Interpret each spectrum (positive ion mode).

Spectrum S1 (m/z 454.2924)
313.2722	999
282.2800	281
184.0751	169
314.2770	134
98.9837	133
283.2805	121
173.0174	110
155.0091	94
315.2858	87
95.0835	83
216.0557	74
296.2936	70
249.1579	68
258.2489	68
Main product ions: 313.2722 C19H37O3+, 282.2800 C18H36NO+, 98.9837 H4O4P+. The ion is C21H45NO7P+. Retention time: 6.8 min.

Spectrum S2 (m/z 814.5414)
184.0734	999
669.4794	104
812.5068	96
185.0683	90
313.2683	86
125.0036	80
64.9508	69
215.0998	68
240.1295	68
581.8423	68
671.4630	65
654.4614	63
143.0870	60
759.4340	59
Precursor ion composition C47H77NO8P+; no structure assigned. Retention time: 8.5 min.

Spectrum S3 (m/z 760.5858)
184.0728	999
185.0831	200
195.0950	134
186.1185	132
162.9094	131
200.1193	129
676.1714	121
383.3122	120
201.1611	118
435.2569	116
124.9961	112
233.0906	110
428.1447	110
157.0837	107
Lipid: PC 34:1 (C42H82NO8P, [M+H]+). Retention time: 9.3 min.

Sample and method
Source: Mus musculus
Acquired on: maXis
Preparation in this study: Tissue and swab extracts in ethanol-water (9:1) or methanol-water (1:1) with sulfa drug internal standards; reverse phase C18 LC-MS, ESI positive, maXis impact HD QTOF.
Health: healthy
Extract: ethanol-water (9:1)
Method: extraction ethanol-water (9:1); C18 positive ESI
Genotype: specific pathogen free
Sex: female
Dataset: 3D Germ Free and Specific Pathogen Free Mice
Keywords: mouse
